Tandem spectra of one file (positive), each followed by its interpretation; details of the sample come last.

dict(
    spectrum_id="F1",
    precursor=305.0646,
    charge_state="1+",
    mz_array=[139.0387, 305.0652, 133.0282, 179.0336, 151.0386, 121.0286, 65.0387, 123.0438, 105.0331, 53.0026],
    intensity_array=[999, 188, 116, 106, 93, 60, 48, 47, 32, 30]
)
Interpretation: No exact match. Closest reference: teadenol A, C=C1C=C(C(=O)O)OC2Cc3c(O)cc(O)cc3OC12 ([M+H]+ 277.0707), shifted by +27.9949 (+CO). 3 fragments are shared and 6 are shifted. That gives C15H12O7 ([M+H]+). Treat the relationship as a lead only. Elutes at 7.9 min.
Peak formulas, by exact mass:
m/z 305.0652 C15H13O7+ precursor
m/z 179.0336 C9H7O4+
m/z 151.0386 C8H7O3+
m/z 139.0387 C7H7O3+
m/z 133.0282 C8H5O2+
m/z 123.0438 C7H7O2+
m/z 121.0286 C7H5O2+
m/z 105.0331 C7H5O+
m/z 65.0387 C5H5+

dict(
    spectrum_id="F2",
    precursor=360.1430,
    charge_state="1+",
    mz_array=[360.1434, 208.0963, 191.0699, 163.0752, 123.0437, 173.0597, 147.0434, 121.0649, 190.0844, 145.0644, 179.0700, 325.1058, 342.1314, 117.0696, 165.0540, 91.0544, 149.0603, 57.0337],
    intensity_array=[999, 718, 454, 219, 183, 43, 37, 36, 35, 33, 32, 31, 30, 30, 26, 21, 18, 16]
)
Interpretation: C19H22NO6+; most likely C19H21NO6 as [M+H]+. No structure assigned. Likely class: Flavonoids. Confidence 0.96. Elutes at 8.0 min.
Chance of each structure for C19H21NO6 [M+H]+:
Oc1ccc(C2Oc3cc(O)c(C4CCCN4)c(O)c3CC2O)cc1O (in silico): 12%
Oc1ccc(C2Oc3c(c(O)cc(O)c3C3CCCN3)CC2O)cc1O (in silico): 3%
other: 85%
Peak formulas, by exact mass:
m/z 360.1434 C19H22NO6+ precursor
m/z 325.1058 C19H17O5+ loss of H2O + NH3
m/z 208.0963 C11H14NO3+
m/z 191.0699 C11H11O3+
m/z 179.0700 C10H11O3+
m/z 173.0597 C11H9O2+
m/z 163.0752 C10H11O2+
m/z 147.0434 C9H7O2+
m/z 145.0644 C10H9O+
m/z 123.0437 C7H7O2+
m/z 121.0649 C8H9O+
m/z 117.0696 C9H9+

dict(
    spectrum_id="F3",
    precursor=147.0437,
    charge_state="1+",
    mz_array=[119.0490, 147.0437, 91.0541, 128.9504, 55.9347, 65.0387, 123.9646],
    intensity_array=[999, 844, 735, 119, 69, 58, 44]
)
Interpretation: Ion formula C9H7O2+; adduct and structure open. Confidence 1.00. Elutes at 8.2 min.
Peak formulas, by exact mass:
m/z 147.0437 C9H7O2+ precursor
m/z 119.0490 C8H7O+ loss of CO
m/z 91.0541 C7H7+ loss of C2O2
m/z 65.0387 C5H5+ loss of C4H2O2

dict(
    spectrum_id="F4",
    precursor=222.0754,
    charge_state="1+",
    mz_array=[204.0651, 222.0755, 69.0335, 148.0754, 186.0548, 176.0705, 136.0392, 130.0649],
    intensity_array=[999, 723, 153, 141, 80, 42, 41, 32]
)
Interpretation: C11H12NO4+; most likely C11H11NO4 as [M+H]+. No structure assigned. Confidence 0.95. Elutes at 8.3 min.
Chance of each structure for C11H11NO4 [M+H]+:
2-hydroxy-5-(2-methylprop-2-enoylamino)benzoic acid, C=C(C)C(=O)Nc1ccc(O)c(C(=O)O)c1: 16%
O=C1CCCNc2cc(C(=O)O)ccc2O1: 5%
5-[[(E)-but-2-enoyl]amino]-2-hydroxybenzoic acid, CC=CC(=O)Nc1ccc(O)c(C(=O)O)c1: 4%
other: 75%
Peak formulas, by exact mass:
m/z 222.0755 C11H12NO4+ precursor
m/z 204.0651 C11H10NO3+ loss of H2O
m/z 186.0548 C11H8NO2+ loss of 2 H2O
m/z 176.0705 C10H10NO2+ loss of CH2O2
m/z 148.0754 C9H10NO+ loss of C2H2O3
m/z 136.0392 C7H6NO2+ loss of C4H6O2
m/z 69.0335 C4H5O+

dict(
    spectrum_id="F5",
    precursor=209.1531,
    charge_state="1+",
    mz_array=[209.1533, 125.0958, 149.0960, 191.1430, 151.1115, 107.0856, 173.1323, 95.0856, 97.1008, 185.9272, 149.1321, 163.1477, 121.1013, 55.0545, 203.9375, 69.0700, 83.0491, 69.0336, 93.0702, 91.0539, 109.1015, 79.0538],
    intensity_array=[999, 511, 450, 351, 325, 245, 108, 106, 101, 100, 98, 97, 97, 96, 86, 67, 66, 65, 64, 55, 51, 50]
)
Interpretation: Ion formula C13H21O2+; adduct and structure open. Confidence 1.00. Elutes at 8.6 min.
Peak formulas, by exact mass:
m/z 209.1533 C13H21O2+ precursor
m/z 191.1430 C13H19O+ loss of H2O
m/z 173.1323 C13H17+ loss of 2 H2O
m/z 163.1477 C12H19+ loss of CH2O2
m/z 151.1115 C10H15O+ loss of C3H6O
m/z 149.1321 C11H17+ loss of C2H4O2
m/z 149.0960 C10H13O+ loss of C3H8O
m/z 125.0958 C8H13O+ loss of C5H8O
m/z 121.1013 C9H13+ loss of C4H8O2
m/z 109.1015 C8H13+
m/z 107.0856 C8H11+
m/z 97.1008 C7H13+
m/z 95.0856 C7H11+
m/z 93.0702 C7H9+
m/z 91.0539 C7H7+
m/z 83.0491 C5H7O+
m/z 79.0538 C6H7+
m/z 69.0700 C5H9+
m/z 69.0336 C4H5O+
m/z 55.0545 C4H7+

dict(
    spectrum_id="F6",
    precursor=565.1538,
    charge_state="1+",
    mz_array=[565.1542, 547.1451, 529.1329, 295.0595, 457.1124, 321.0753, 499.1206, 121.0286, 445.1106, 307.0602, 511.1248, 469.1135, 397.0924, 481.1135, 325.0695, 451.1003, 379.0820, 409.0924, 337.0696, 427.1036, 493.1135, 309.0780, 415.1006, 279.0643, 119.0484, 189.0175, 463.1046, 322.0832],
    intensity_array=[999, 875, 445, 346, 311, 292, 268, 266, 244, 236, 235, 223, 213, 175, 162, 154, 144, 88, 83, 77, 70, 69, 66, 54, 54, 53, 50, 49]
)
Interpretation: [M+H]+ of C26H28O14. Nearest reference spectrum Schaftoside, O=c1cc(-c2ccc(O)cc2)oc2c(C3OCC(O)C(O)C3O)c(O)c(C3OC(CO)C(O)C(O)C3O)c(O)c12; the fit is partial, so an isomer is as likely. (Phenylpropanoids and polyketides / Flavonoids). Elutes at 8.9 min.
Peak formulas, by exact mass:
m/z 565.1542 C26H29O14+ precursor
m/z 547.1451 C26H27O13+ loss of H2O
m/z 529.1329 C26H25O12+ loss of 2 H2O
m/z 493.1135 C26H21O10+ loss of H8O4
m/z 481.1135 C25H21O10+ loss of CH8O4
m/z 469.1135 C24H21O10+ loss of C2H8O4
m/z 457.1124 C23H21O10+
m/z 451.1003 C24H19O9+
m/z 415.1006 C21H19O9+
m/z 337.0696 C19H13O6+
m/z 325.0695 C18H13O6+
m/z 321.0753 C19H13O5+
m/z 307.0602 C18H11O5+
m/z 295.0595 C17H11O5+
m/z 121.0286 C7H5O2+

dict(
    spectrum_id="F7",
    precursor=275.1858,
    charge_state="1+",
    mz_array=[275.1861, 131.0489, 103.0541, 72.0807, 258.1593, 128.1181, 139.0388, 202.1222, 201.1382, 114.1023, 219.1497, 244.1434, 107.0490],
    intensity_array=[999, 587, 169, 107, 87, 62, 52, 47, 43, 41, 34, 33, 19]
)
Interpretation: C15H23N4O+; most likely C15H22N4O as [M+H]+. No structure assigned. Confidence 0.99. Elutes at 10.0 min.
Chance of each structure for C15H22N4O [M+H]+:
CNC(=N)NCCCCNC(=O)C=Cc1ccccc1 (in silico): 18%
other: 82%
Peak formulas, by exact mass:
m/z 275.1861 C15H23N4O+ precursor
m/z 258.1593 C15H20N3O+ loss of NH3
m/z 244.1434 C14H18N3O+ loss of CH5N
m/z 219.1497 C13H19N2O+ loss of C2H4N2
m/z 202.1222 C13H16NO+ loss of C2H7N3
m/z 201.1382 C13H17N2+ loss of C2H6N2O
m/z 131.0489 C9H7O+
m/z 128.1181 C6H14N3+
m/z 114.1023 C5H12N3+
m/z 103.0541 C8H7+
m/z 72.0807 C4H10N+

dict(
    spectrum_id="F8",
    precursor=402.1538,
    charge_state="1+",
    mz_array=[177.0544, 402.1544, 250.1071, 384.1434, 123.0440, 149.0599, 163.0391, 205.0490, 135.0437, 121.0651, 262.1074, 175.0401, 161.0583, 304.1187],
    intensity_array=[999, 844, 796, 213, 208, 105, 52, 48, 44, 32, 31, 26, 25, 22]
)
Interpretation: [M+H]+ of Puerins I-IV (C21H23NO7); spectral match. CCN1C(=O)CCC1c1c(O)cc(O)c2c1OC(c1ccc(O)c(O)c1)C(O)C2. Elutes at 10.8 min.
Peak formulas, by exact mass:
m/z 402.1544 C21H24NO7+ precursor
m/z 384.1434 C21H22NO6+ loss of H2O
m/z 262.1074 C14H16NO4+
m/z 250.1071 C13H16NO4+
m/z 205.0490 C11H9O4+
m/z 177.0544 C10H9O3+
m/z 163.0391 C9H7O3+
m/z 135.0437 C8H7O2+
m/z 123.0440 C7H7O2+

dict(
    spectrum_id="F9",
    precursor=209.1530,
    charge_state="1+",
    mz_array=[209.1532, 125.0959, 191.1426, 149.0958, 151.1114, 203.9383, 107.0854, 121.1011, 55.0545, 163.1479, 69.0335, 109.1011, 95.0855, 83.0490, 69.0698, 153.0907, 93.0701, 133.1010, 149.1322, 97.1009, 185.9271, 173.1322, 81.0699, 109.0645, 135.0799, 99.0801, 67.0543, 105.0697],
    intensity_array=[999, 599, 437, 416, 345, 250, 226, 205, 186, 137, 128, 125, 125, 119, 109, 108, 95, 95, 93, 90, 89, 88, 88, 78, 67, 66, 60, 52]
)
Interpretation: Ion formula C13H21O2+; adduct and structure open. Confidence 1.00. Elutes at 11.2 min.
Peak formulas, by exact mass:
m/z 209.1532 C13H21O2+ precursor
m/z 191.1426 C13H19O+ loss of H2O
m/z 173.1322 C13H17+ loss of 2 H2O
m/z 163.1479 C12H19+ loss of CH2O2
m/z 153.0907 C9H13O2+ loss of C4H8
m/z 151.1114 C10H15O+ loss of C3H6O
m/z 149.1322 C11H17+ loss of C2H4O2
m/z 149.0958 C10H13O+ loss of C3H8O
m/z 135.0799 C9H11O+ loss of C4H10O
m/z 133.1010 C10H13+ loss of C3H8O2
m/z 125.0959 C8H13O+ loss of C5H8O
m/z 121.1011 C9H13+ loss of C4H8O2
m/z 109.1011 C8H13+
m/z 109.0645 C7H9O+
m/z 107.0854 C8H11+
m/z 105.0697 C8H9+
m/z 99.0801 C6H11O+
m/z 97.1009 C7H13+
m/z 95.0855 C7H11+
m/z 93.0701 C7H9+
m/z 83.0490 C5H7O+
m/z 81.0699 C6H9+
m/z 69.0698 C5H9+
m/z 69.0335 C4H5O+
m/z 67.0543 C5H7+
m/z 55.0545 C4H7+

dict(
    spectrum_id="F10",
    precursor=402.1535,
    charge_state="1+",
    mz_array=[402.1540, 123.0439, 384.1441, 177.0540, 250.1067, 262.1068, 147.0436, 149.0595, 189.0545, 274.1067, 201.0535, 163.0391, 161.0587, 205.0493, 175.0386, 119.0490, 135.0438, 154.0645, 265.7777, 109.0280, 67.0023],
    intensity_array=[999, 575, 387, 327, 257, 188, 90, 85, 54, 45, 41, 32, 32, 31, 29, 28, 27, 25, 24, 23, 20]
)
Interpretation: C21H23NO7, [M+H]+: Puerins I-IV or an isomer (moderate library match). Oc1cc(O)c(C2CCC(=O)N2CC)c2c1CC(O)C(c1ccc(O)c(O)c1)O2. Belongs to Phenylpropanoids and polyketides > Flavonoids. Elutes at 11.9 min.
Peak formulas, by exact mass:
m/z 402.1540 C21H24NO7+ precursor
m/z 384.1441 C21H22NO6+ loss of H2O
m/z 274.1067 C15H16NO4+
m/z 262.1068 C14H16NO4+
m/z 250.1067 C13H16NO4+
m/z 205.0493 C11H9O4+
m/z 189.0545 C11H9O3+
m/z 177.0540 C10H9O3+
m/z 175.0386 C10H7O3+
m/z 163.0391 C9H7O3+
m/z 161.0587 C10H9O2+
m/z 135.0438 C8H7O2+
m/z 123.0439 C7H7O2+

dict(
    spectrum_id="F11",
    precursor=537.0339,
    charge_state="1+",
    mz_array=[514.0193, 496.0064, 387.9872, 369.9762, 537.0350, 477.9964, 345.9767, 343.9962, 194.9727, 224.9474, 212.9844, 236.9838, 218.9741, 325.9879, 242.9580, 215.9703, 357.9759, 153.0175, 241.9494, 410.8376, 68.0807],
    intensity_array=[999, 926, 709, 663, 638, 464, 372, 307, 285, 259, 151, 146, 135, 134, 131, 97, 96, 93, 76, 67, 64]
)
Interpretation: No confident match or formula. Elutes at 12.2 min.

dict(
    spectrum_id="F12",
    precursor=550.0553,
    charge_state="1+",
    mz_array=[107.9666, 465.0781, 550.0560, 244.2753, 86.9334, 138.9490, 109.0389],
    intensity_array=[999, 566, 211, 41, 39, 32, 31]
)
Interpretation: No confident match or formula. Elutes at 12.3 min.

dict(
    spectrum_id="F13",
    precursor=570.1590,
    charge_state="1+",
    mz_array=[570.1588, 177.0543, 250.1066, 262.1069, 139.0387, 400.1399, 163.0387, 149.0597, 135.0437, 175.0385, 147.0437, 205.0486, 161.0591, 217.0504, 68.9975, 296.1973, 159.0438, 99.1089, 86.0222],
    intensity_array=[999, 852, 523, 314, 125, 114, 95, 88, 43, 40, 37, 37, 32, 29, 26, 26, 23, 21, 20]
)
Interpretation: Formula C28H27NO12, ion [M+H]+. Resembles Purines V-VIII gallate (CCN1C(=O)CCC1c1c(O)cc(O)c2c1OC(c1cc(O)c(O)c(O)c1)C(OC(=O)c1cc(O)c(O)c(O)c1)C2) but not peak for peak; possibly an isomer. Elutes at 12.3 min.
Peak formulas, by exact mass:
m/z 570.1588 C28H28NO12+ precursor
m/z 262.1069 C14H16NO4+
m/z 250.1066 C13H16NO4+
m/z 205.0486 C11H9O4+
m/z 177.0543 C10H9O3+
m/z 175.0385 C10H7O3+
m/z 163.0387 C9H7O3+
m/z 161.0591 C10H9O2+
m/z 149.0597 C9H9O2+
m/z 139.0387 C7H7O3+

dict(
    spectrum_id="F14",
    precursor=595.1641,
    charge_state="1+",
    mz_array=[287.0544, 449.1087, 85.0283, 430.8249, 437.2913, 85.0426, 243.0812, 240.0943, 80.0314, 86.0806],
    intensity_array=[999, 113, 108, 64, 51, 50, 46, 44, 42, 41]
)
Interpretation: Ion formula C27H31O15+; adduct and structure open. Likely class: Flavonoids. Confidence 1.00. Elutes at 13.4 min.
Peak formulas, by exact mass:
m/z 287.0544 C15H11O6+
m/z 85.0283 C4H5O2+

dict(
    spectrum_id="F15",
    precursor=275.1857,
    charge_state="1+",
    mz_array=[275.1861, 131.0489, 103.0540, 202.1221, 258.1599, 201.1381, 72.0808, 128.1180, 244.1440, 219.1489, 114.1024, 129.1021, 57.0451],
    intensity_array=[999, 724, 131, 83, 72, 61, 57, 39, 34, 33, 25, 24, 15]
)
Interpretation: C15H23N4O+; most likely C15H22N4O as [M+H]+. No structure assigned. Likely class: Cinnamic acids and derivatives. Confidence 0.99. Elutes at 13.7 min.
Chance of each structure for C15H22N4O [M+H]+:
CNC(=N)NCCCCNC(=O)C=Cc1ccccc1 (in silico): 18%
other: 82%
Peak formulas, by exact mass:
m/z 275.1861 C15H23N4O+ precursor
m/z 258.1599 C15H20N3O+ loss of NH3
m/z 244.1440 C14H18N3O+ loss of CH5N
m/z 219.1489 C13H19N2O+ loss of C2H4N2
m/z 202.1221 C13H16NO+ loss of C2H7N3
m/z 201.1381 C13H17N2+ loss of C2H6N2O
m/z 131.0489 C9H7O+
m/z 128.1180 C6H14N3+
m/z 103.0540 C8H7+
m/z 72.0808 C4H10N+

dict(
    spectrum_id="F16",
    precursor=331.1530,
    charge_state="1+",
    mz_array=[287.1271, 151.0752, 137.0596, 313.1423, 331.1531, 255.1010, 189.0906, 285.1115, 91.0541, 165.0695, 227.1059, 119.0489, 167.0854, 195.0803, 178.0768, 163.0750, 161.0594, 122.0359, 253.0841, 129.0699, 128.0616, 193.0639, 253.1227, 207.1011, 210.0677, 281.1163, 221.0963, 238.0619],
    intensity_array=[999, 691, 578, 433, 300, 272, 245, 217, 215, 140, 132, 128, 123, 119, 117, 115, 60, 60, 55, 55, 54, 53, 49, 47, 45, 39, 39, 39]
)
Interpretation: Ion formula C19H23O5+; adduct and structure open. Confidence 1.00. Elutes at 15.8 min.
Peak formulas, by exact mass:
m/z 331.1531 C19H23O5+ precursor
m/z 313.1423 C19H21O4+ loss of H2O
m/z 287.1271 C17H19O4+ loss of C2H4O
m/z 285.1115 C17H17O4+ loss of C2H6O
m/z 255.1010 C16H15O3+ loss of C3H8O2
m/z 253.1227 C17H17O2+ loss of C2H6O3
m/z 227.1059 C15H15O2+
m/z 207.1011 C12H15O3+
m/z 195.0803 C14H11O+
m/z 189.0906 C12H13O2+
m/z 178.0768 C14H10+•
m/z 167.0854 C13H11+
m/z 165.0695 C13H9+
m/z 163.0750 C10H11O2+
m/z 161.0594 C10H9O2+
m/z 151.0752 C9H11O2+
m/z 137.0596 C8H9O2+
m/z 129.0699 C10H9+
m/z 119.0489 C8H7O+
m/z 91.0541 C7H7+

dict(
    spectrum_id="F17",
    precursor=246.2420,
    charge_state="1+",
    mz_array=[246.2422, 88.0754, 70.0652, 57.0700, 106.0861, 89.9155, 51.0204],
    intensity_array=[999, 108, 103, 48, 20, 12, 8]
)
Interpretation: Ion formula C14H32NO2+; adduct and structure open. Confidence 1.00. Elutes at 16.6 min.
Peak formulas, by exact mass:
m/z 246.2422 C14H32NO2+ precursor
m/z 57.0700 C4H9+

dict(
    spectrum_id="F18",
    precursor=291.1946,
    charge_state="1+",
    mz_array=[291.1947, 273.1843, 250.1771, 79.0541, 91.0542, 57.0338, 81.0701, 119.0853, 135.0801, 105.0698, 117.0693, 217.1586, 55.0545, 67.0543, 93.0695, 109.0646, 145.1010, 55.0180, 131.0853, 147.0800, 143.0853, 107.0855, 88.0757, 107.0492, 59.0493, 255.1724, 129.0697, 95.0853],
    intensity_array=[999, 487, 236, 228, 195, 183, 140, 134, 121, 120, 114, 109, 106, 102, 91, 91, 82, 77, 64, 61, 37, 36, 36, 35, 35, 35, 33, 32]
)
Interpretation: Ion formula C18H27O3+; adduct and structure open. Confidence 1.00. Elutes at 17.2 min.
Peak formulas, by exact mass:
m/z 291.1947 C18H27O3+ precursor
m/z 273.1843 C18H25O2+ loss of H2O
m/z 217.1586 C15H21O+ loss of C3H6O2
m/z 147.0800 C10H11O+
m/z 145.1010 C11H13+
m/z 143.0853 C11H11+
m/z 135.0801 C9H11O+
m/z 131.0853 C10H11+
m/z 129.0697 C10H9+
m/z 119.0853 C9H11+
m/z 117.0693 C9H9+
m/z 109.0646 C7H9O+
m/z 107.0855 C8H11+
m/z 107.0492 C7H7O+
m/z 105.0698 C8H9+
m/z 95.0853 C7H11+
m/z 93.0695 C7H9+
m/z 91.0542 C7H7+
m/z 81.0701 C6H9+
m/z 79.0541 C6H7+
m/z 67.0543 C5H7+
m/z 59.0493 C3H7O+
m/z 57.0338 C3H5O+
m/z 55.0545 C4H7+
m/z 55.0180 C3H3O+

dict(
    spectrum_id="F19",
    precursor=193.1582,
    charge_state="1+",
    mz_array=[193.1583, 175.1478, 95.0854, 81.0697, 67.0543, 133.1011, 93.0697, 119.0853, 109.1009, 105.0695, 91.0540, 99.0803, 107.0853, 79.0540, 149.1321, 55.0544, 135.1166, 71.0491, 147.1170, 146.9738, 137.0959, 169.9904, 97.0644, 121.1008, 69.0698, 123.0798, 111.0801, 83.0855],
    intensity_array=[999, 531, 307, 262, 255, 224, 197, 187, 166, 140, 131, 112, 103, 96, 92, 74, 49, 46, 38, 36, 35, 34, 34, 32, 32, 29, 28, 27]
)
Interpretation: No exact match. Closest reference: 12-Hydroxy lauric acid, O=C(O)CCCCCCCCCCCO ([M+H-2H2O]+ 181.1587), shifted by +12.0000 (+C). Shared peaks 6, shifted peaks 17. That gives C13H21O+. The formula is firmer than the structure. Elutes at 17.2 min.
Peak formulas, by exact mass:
m/z 193.1583 C13H21O+ precursor
m/z 175.1478 C13H19+ loss of H2O
m/z 149.1321 C11H17+ loss of C2H4O
m/z 147.1170 C11H15+ loss of C2H6O
m/z 137.0959 C9H13O+ loss of C4H8
m/z 135.1166 C10H15+ loss of C3H6O
m/z 133.1011 C10H13+ loss of C3H8O
m/z 123.0798 C8H11O+ loss of C5H10
m/z 121.1008 C9H13+ loss of C4H8O
m/z 119.0853 C9H11+ loss of C4H10O
m/z 111.0801 C7H11O+ loss of C6H10
m/z 109.1009 C8H13+ loss of C5H8O
m/z 107.0853 C8H11+ loss of C5H10O
m/z 105.0695 C8H9+ loss of C5H12O
m/z 99.0803 C6H11O+ loss of C7H10
m/z 97.0644 C6H9O+ loss of C7H12
m/z 95.0854 C7H11+ loss of C6H10O
m/z 93.0697 C7H9+
m/z 91.0540 C7H7+
m/z 83.0855 C6H11+
m/z 81.0697 C6H9+
m/z 79.0540 C6H7+
m/z 71.0491 C4H7O+
m/z 69.0698 C5H9+
m/z 67.0543 C5H7+
m/z 55.0544 C4H7+

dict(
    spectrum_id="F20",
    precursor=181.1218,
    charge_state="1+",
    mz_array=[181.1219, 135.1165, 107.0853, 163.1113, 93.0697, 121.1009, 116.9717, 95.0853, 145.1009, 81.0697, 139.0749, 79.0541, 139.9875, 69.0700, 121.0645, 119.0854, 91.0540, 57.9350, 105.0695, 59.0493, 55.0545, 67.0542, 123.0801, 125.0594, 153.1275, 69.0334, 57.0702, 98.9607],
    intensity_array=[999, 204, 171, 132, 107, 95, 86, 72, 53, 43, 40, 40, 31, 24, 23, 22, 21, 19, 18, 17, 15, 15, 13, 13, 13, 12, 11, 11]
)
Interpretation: Neutral formula C11H16O2 ([M+H]+); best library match Dihydroactinidiolide, SMILES C1CCC(C)(C)C2=CC(=O)OC12C. Elutes at 17.3 min.
Peak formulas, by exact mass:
m/z 181.1219 C11H17O2+ precursor
m/z 163.1113 C11H15O+ loss of H2O
m/z 153.1275 C10H17O+ loss of CO
m/z 145.1009 C11H13+ loss of 2 H2O
m/z 139.0749 C8H11O2+ loss of C3H6
m/z 135.1165 C10H15+ loss of CH2O2
m/z 125.0594 C7H9O2+ loss of C4H8
m/z 123.0801 C8H11O+ loss of C3H6O
m/z 121.1009 C9H13+ loss of C2H4O2
m/z 121.0645 C8H9O+ loss of C3H8O
m/z 119.0854 C9H11+ loss of C2H6O2
m/z 107.0853 C8H11+ loss of C3H6O2
m/z 105.0695 C8H9+ loss of C3H8O2
m/z 95.0853 C7H11+ loss of C4H6O2
m/z 93.0697 C7H9+ loss of C4H8O2
m/z 91.0540 C7H7+ loss of C4H10O2
m/z 81.0697 C6H9+
m/z 79.0541 C6H7+
m/z 69.0700 C5H9+
m/z 69.0334 C4H5O+
m/z 67.0542 C5H7+
m/z 59.0493 C3H7O+
m/z 57.0702 C4H9+
m/z 55.0545 C4H7+

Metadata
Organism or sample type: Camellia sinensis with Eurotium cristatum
Sample: setting: 25 C fermentation temperature; medium: 13% initial moisture
Title: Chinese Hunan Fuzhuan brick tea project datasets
Tags: dark tea, solid fermentation, Fuzhuan brick tea
